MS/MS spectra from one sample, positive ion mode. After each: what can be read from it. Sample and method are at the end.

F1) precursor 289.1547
[69.071,124](C5H9+) [162.128,66](C11H16N+) [198.128,117](C14H16N+) [200.107,946](C13H14NO+) [201.111,64] [214.122,315](C14H16NO+) [226.123,138](C15H16NO+) [229.134,160](C14H17N2O+) [243.149,1000](C15H19N2O+) [244.152,130] [271.145,142](C16H19N2O2+) [272.001,111] [272.128,140](C16H18NO3+) [289.155,583](C16H21N2O3+ (precursor))
Best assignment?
C16H21N2O3+; most likely C16H20N2O3 as [M+H]+. No structure assigned. (p = 0.94). It comes off at 8.1 min.
Ranked candidates for C16H20N2O3 [M+H]+: CC(C)=CCc1cc(O)c2c(CC(N)C(=O)O)c[nH]c2c1 (6%); C=CC(C)(C)C1(CC(N)C(=O)O)C(=O)Nc2ccccc21 (in silico) (5%); other (89%)

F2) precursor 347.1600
[200.106,201](C13H14NO+) [214.123,220](C14H16NO+) [224.107,167](C15H14NO+) [226.122,1000](C15H16NO+) [227.126,81] [241.133,439](C15H17N2O+) [242.117,386](C15H16NO2+) [270.112,882](C16H16NO3+) [271.115,81] [283.144,236](C17H19N2O2+) [285.159,79](C17H21N2O2+) [287.139,105](C16H19N2O3+) [311.139,66](C18H19N2O3+) [329.149,125](C18H21N2O4+)
Annotation?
C18H23N2O5+; most likely C18H22N2O5 as [M+H]+. No structure assigned. Class: Carboxylic acids and derivatives. (p = 0.93). It comes off at 8.0 min.

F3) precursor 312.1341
[146.059,106](C9H8NO+) [156.081,313](C11H10N+) [179.126,32] [188.070,353](C11H10NO2+) [189.074,33] [212.107,57](C14H14NO+) [214.085,31](C13H12NO2+) [241.133,62](C15H17N2O+) [254.116,152](C16H16NO2+) [266.092,118](C15H12N3O2+) [266.128,66](C16H16N3O+) [294.086,70] [295.107,579](C17H15N2O3+) [312.133,1000](C17H18N3O3+ (precursor))
What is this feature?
C17H18N3O3+; most likely C17H17N3O3 as [M+H]+. No structure assigned. (p = 0.79). It comes off at 7.9 min.

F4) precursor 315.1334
[200.107,139](C13H14NO+) [210.091,226](C14H12NO+) [224.106,214](C15H14NO+) [227.117,1000](C14H15N2O+) [241.133,193](C15H17N2O+) [242.117,203](C15H16NO2+) [253.133,170](C16H17N2O+) [255.112,669](C15H15N2O2+) [269.128,717](C16H17N2O2+) [270.111,552] [272.115,190](C15H16N2O3+•) [287.139,839](C16H19N2O3+) [297.123,646](C17H17N2O3+) [315.133,382](C17H19N2O4+ (precursor))
Identity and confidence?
C17H19N2O4+; most likely C17H18N2O4 as [M+H]+. No structure assigned. (p = 0.94). It comes off at 7.9 min.
Ranked candidates for C17H18N2O4 [M+H]+: C=CC1=C(C)C(=O)NC1=Cc1[nH]c(C=O)c(CCC(=O)O)c1C (18%); C=CC1=C(C)C(=Cc2[nH]c(C=O)c(CCC(=O)O)c2C)NC1=O (9%); other (73%)

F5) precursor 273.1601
[69.071,170](C5H9+) [146.060,132](C9H8NO+) [188.071,53](C11H10NO2+) [214.123,219](C14H16NO+) [256.133,1000](C16H18NO2+) [257.136,128]
Best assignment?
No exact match. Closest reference: Tryptophan butyl ester, CCCCOC(=O)C(N)Cc1c[nH]c2ccccc12 ([M+H]+ 261.1598), shifted by +12.0000 (+C). Formula C16H20N2O2, [M+H]+. The link is tentative. It comes off at 8.3 min.

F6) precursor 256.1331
[69.071,354](C5H9+) [118.065,16] [130.065,19](C9H8N+) [144.081,39](C10H10N+) [146.060,306](C9H8NO+) [170.060,22](C11H8NO+) [196.112,13] [214.122,430](C14H16NO+) [215.126,24] [256.133,1000](C16H18NO2+ (precursor))
What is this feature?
The ion is C16H18NO2+. Class: Indoles and derivatives. (p = 0.99). It comes off at 8.2 min.

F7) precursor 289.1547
[146.059,33] [162.128,49](C11H16N+) [175.087,42](C10H11N2O+) [198.128,91](C14H16N+) [200.107,777](C13H14NO+) [201.110,71] [225.138,39] [226.122,115](C15H16NO+) [243.149,1000](C15H19N2O+) [244.152,107] [272.127,41](C16H18NO3+) [289.154,654](C16H21N2O3+ (precursor))
What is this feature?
C16H21N2O3+; most likely C16H20N2O3 as [M+H]+. No structure assigned. (p = 0.97). It comes off at 7.7 min.
Ranked candidates for C16H20N2O3 [M+H]+: CC(C)=CCc1cc(O)c2c(CC(N)C(=O)O)c[nH]c2c1 (6%); C=CC(C)(C)C1(CC(N)C(=O)O)C(=O)Nc2ccccc21 (in silico) (5%); other (89%)

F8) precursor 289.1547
[69.071,39] [162.128,49](C11H16N+) [175.086,50](C10H11N2O+) [198.128,108](C14H16N+) [200.107,886](C13H14NO+) [201.110,68] [225.139,44](C15H17N2+) [226.122,122](C15H16NO+) [243.149,1000](C15H19N2O+) [244.153,116] [262.090,44] [271.144,40](C16H19N2O2+) [272.128,35] [289.155,646](C16H21N2O3+ (precursor))
Best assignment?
C16H21N2O3+; most likely C16H20N2O3 as [M+H]+. No structure assigned. (p = 0.97). It comes off at 8.3 min.
Ranked candidates for C16H20N2O3 [M+H]+: CC(C)=CCc1cc(O)c2c(CC(N)C(=O)O)c[nH]c2c1 (6%); C=CC(C)(C)C1(CC(N)C(=O)O)C(=O)Nc2ccccc21 (in silico) (5%); other (89%)

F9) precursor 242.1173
[69.071,150](C5H9+) [146.060,66](C9H8NO+) [158.060,65](C10H8NO+) [172.112,57](C12H14N+) [182.190,66] [186.127,59](C13H16N+) [198.127,39](C14H16N+) [200.107,223](C13H14NO+) [200.143,145] [201.146,39] [214.087,85](C13H12NO2+) [214.122,151](C14H16NO+) [223.133,163] [242.117,1000](C15H16NO2+ (precursor))
Best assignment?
The ion is C15H16NO2+. (p = 0.99). It comes off at 8.2 min.

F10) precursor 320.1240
[69.071,394](C5H9+) [190.099,187](C12H14O2+•) [191.081,802](C10H11N2O2+) [202.086,131](C12H12NO2+) [214.123,352](C14H16NO+) [215.126,95] [241.235,76] [256.108,103](C14H14N3O2+) [258.148,83] [260.127,105] [274.118,511](C14H16N3O3+) [301.256,105] [302.113,598](C15H16N3O4+) [320.123,1000](C15H18N3O5+ (precursor))
Which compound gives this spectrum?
Best ion formula, uncertain: C15H18N3O5+. (p = 0.61). It comes off at 7.7 min.

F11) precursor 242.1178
[69.071,92](C5H9+) [145.101,13](C11H13+) [146.060,56](C9H8NO+) [157.088,8] [158.060,79](C10H8NO+) [172.076,11](C11H10NO+) [172.112,60](C12H14N+) [185.084,21] [200.107,261](C13H14NO+) [201.110,15] [214.122,139](C14H16NO+) [215.125,8] [242.117,1000](C15H16NO2+ (precursor))
Annotation?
The ion is C15H16NO2+. (p = 0.99). It comes off at 8.4 min.

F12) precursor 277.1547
[94.065,75](C6H8N+) [106.065,82](C7H8N+) [162.128,1000](C11H16N+) [163.130,73] [172.112,69](C12H14N+) [188.107,155](C12H14NO+) [204.138,212](C13H18NO+) [214.122,260](C14H16NO+) [218.117,111](C13H16NO2+) [231.148,75](C14H19N2O+) [242.117,78](C15H16NO2+) [260.128,644](C15H18NO3+) [261.131,71] [277.154,100](C15H21N2O3+ (precursor))
What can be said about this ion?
C15H21N2O3+; most likely C15H20N2O3 as [M+H]+. No structure assigned. (p = 0.95). It comes off at 7.9 min.

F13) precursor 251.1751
[57.071,40] [69.045,81](C3H5N2+) [89.060,74] [95.024,36] [113.035,243](C4H5N2O2+) [137.096,32] [149.107,1000](C9H13N2+) [150.111,54] [211.144,124](C11H19N2O2+) [215.154,91](C14H19N2+) [233.165,160](C14H21N2O+) [251.175,458](C14H23N2O2+ (precursor))
Which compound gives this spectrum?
C14H23N2O2+; most likely C14H22N2O2 as [M+H]+. No structure assigned. (p = 0.74). It comes off at 7.8 min.

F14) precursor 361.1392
[214.181,113] [255.113,323](C15H15N2O2+) [259.107,184](C14H15N2O3+) [273.123,1000](C15H17N2O3+) [282.242,161] [283.108,180](C16H15N2O3+) [284.259,126] [297.123,238](C17H17N2O3+) [300.253,182] [301.118,487](C16H17N2O4+) [302.269,138] [315.133,729](C17H19N2O4+) [343.128,839](C18H19N2O5+) [361.142,299](C18H21N2O6+ (precursor))
What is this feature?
C18H21N2O6+; most likely C18H20N2O6 as [M+H]+. No structure assigned. (p = 0.92). It comes off at 7.7 min.

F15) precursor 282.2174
[84.056,329](C3H6N3+) [110.035,118](C4H4N3O+) [128.045,277](C4H6N3O2+) [242.118,56] [263.139,61] [264.207,1000](C15H26N3O+) [265.209,106] [282.217,131](C15H28N3O2+ (precursor))
Identity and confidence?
C15H28N3O2+; most likely C15H27N3O2 as [M+H]+. No structure assigned. Class: Organooxygen compounds. (p = 0.91). It comes off at 8.0 min.

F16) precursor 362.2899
[62.061,36](C2H8NO+) [241.133,64] [266.247,117](C17H32NO+) [284.258,538](C17H34NO2+) [285.262,49] [302.269,500](C17H36NO3+) [303.272,52] [321.158,20] [326.269,37](C19H36NO3+) [344.279,94](C19H38NO4+) [362.289,1000](C19H40NO5+ (precursor))
Annotation?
C19H40NO5+; most likely C19H39NO5 as [M+H]+. No structure assigned. (p = 0.92). It comes off at 7.9 min.

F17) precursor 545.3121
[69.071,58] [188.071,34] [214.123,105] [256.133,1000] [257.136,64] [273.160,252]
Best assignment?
Unassigned. It comes off at 8.1 min.

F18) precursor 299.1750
[100.051,36] [126.030,19] [130.065,56](C9H8N+) [226.146,48] [238.158,22](C17H20N+) [239.167,56](C17H21N+•) [240.161,24] [254.177,35] [255.185,491](C17H23N2+) [256.189,57] [280.201,129] [281.205,34] [299.175,1000](C18H23N2O2+ (precursor))
Annotation?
Precursor ion composition C18H23N2O2+; no structure assigned. It comes off at 7.9 min.

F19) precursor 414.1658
[70.066,61](C4H8N+) [89.060,51] [155.045,261](C6H7N2O3+) [214.123,335](C14H16NO+) [226.122,51](C15H16NO+) [242.117,252](C15H16NO2+) [253.046,120](C10H9N2O6+) [253.089,124](C19H11N+•) [253.134,159](C16H17N2O+) [322.154,51](C19H20N3O2+) [352.164,134](C20H22N3O3+) [368.160,517](C20H22N3O4+) [396.155,75](C21H22N3O5+) [414.163,1000](C21H24N3O6+ (precursor))
Identity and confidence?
C21H24N3O6+; most likely C21H23N3O6 as [M+H]+. No structure assigned. (p = 0.81). It comes off at 7.9 min.

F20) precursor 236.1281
[135.080,52](C9H11O+) [172.112,106](C12H14N+) [172.978,40] [185.083,33] [200.107,567](C13H14NO+) [201.111,47] [218.117,1000](C13H16NO2+) [219.121,74]
What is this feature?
C13H18NO3+; most likely C13H17NO3 as [M+H]+. No structure assigned. (p = 0.90). It comes off at 8.0 min.

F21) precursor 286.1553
[69.071,96](C5H9+) [81.045,684](C4H5N2+) [120.081,98](C8H10N+) [162.128,94](C11H16N+) [188.107,1000](C12H14NO+) [189.111,101] [198.128,111](C14H16N+) [200.143,268](C14H18N+) [206.118,424](C12H16NO2+) [242.165,226](C15H20N3+) [245.128,301](C14H17N2O2+) [256.133,239] [268.145,378](C16H18N3O+) [286.154,305](C16H20N3O2+ (precursor))
Identity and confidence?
The ion is C16H20N3O2+. (p = 0.91). It comes off at 8.3 min.

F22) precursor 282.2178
[84.056,148](C3H6N3+) [110.035,78](C4H4N3O+) [128.046,185](C4H6N3O2+) [264.207,1000](C15H26N3O+) [265.210,115]
What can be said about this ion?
C15H28N3O2+; most likely C15H27N3O2 as [M+H]+. No structure assigned. Class: Organooxygen compounds. (p = 0.91). It comes off at 7.8 min.

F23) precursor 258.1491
[69.071,1000](C5H9+) [130.065,182](C9H8N+) [130.086,58](C6H12NO2+) [144.081,74](C10H10N+) [172.075,139](C11H10NO+) [174.091,79](C11H12NO+) [190.086,182](C11H12NO2+) [200.107,53](C13H14NO+) [202.086,288](C12H12NO2+) [212.108,55](C14H14NO+) [214.122,319](C14H16NO+)
What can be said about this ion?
C16H20NO2+; most likely C16H19NO2 as [M+H]+. No structure assigned. (p = 0.95). It comes off at 7.7 min.
Ranked candidates for C16H19NO2 [M+H]+: CC(C)=CCOC(=O)CCc1c[nH]c2ccccc12 (in silico) (9%); 3-[1-(3-methylbut-2-enyl)indol-3-yl]propanoic acid, CC(C)=CCn1cc(CCC(=O)O)c2ccccc21 (4%); other (87%)

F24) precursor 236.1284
[69.071,38] [109.029,32] [135.081,111](C9H11O+) [144.044,93] [153.054,40](C8H9O3+) [163.149,40] [172.112,91](C12H14N+) [172.978,145] [190.123,38] [195.113,81] [200.107,543](C13H14NO+) [218.117,1000](C13H16NO2+) [219.121,43] [236.128,34](C13H18NO3+ (precursor))
Annotation?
C13H18NO3+; most likely C13H17NO3 as [M+H]+. No structure assigned. (p = 0.81). It comes off at 8.3 min.

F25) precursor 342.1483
[86.097,50](C5H12N+) [125.071,43](C6H9N2O+) [130.065,188](C9H8N+) [140.053,81](C7H10NS+) [183.059,788](C8H11N2OS+) [242.118,63] [255.149,111] [279.115,85](C14H19N2O2S+) [296.143,231](C14H22N3O2S+) [301.154,52] [314.186,108] [325.121,1000](C15H21N2O4S+) [326.123,71] [342.147,573](C15H24N3O4S+ (precursor))
What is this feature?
C15H24N3O4S+; most likely C15H23N3O4S as [M+H]+. No structure assigned. (p = 0.96). It comes off at 7.8 min.

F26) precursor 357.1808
[70.066,32](C4H8N+) [116.071,27](C5H10NO2+) [238.159,24](C17H20N+) [240.161,24](C16H20N2+•) [253.170,93](C17H21N2+) [267.149,32](C17H19N2O+) [268.169,168](C18H22NO+) [285.159,123](C17H21N2O2+) [296.164,188](C19H22NO2+) [297.169,22] [313.190,197](C19H25N2O2+) [314.194,24] [339.229,31] [357.180,1000](C20H25N2O4+ (precursor))
Which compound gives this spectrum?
The ion is C20H25N2O4+. (p = 0.97). It comes off at 7.6 min.

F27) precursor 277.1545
[69.071,74](C5H9+) [94.066,75](C6H8N+) [160.112,85](C11H14N+) [162.128,1000](C11H16N+) [163.131,105] [172.112,79](C12H14N+) [188.107,197](C12H14NO+) [204.139,194](C13H18NO+) [214.122,320](C14H16NO+) [215.126,90] [218.117,135](C13H16NO2+) [242.118,87](C15H16NO2+) [260.128,623](C15H18NO3+) [261.132,77]
What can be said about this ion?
C15H21N2O3+; most likely C15H20N2O3 as [M+H]+. No structure assigned. (p = 0.94). It comes off at 8.3 min.

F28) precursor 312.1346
[146.060,24] [156.081,148](C11H10N+) [188.071,105](C11H10NO2+) [256.084,28] [265.153,35] [271.108,109](C15H15N2O3+) [295.108,735](C17H15N2O3+) [296.111,80] [312.135,1000](C17H18N3O3+ (precursor))
Best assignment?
C17H18N3O3+; most likely C17H17N3O3 as [M+H]+. No structure assigned. (p = 0.81). It comes off at 8.3 min.

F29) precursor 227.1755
[86.097,957](C5H12N+) [105.935,84] [114.091,102](C6H12NO+) [128.951,240] [146.961,118] [154.159,254](C10H20N+) [163.940,465] [169.977,70] [181.951,298] [182.154,261](C11H20NO+) [186.956,414] [199.180,255](C11H23N2O+) [204.967,102] [227.175,1000](C12H23N2O2+ (precursor))
Which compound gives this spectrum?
C12H23N2O2+; most likely C12H22N2O2 as [M+H]+. No structure assigned. Class: Carboxylic acids and derivatives. (p = 0.92). It comes off at 7.7 min.
Ranked candidates for C12H22N2O2 [M+H]+: Cyclo(L-leucyl-leucyl), CC(C)CC1NC(=O)C(CC(C)C)NC1=O (14%); cyclo(L-isoleucyl-isoleucyl), CCC(C)C1NC(=O)C(C(C)CC)NC1=O (5%); Cyclo-(Leu-Ile), CCC(C)C1N=C(O)C(CC(C)C)N=C1O (4%); other (77%)

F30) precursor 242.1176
[69.071,104](C5H9+) [146.060,60](C9H8NO+) [158.060,67](C10H8NO+) [172.112,60](C12H14N+) [196.097,56] [198.128,34](C14H16N+) [200.107,394](C13H14NO+) [214.122,136](C14H16NO+) [242.117,1000](C15H16NO2+ (precursor))
What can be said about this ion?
The ion is C15H16NO2+. (p = 0.99). It comes off at 7.7 min.

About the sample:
Organisms in the study include: Maribacter ulvicola strain DSM 15366, Algoriphagus sp. PR1, Zobellia uliginosa, Labrenzia sp. 011
This injection: medium: marine broth; extract: SPE with methanol steps (20, 50, 100%)
Project: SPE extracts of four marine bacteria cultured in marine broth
Tags: Marine bacteria
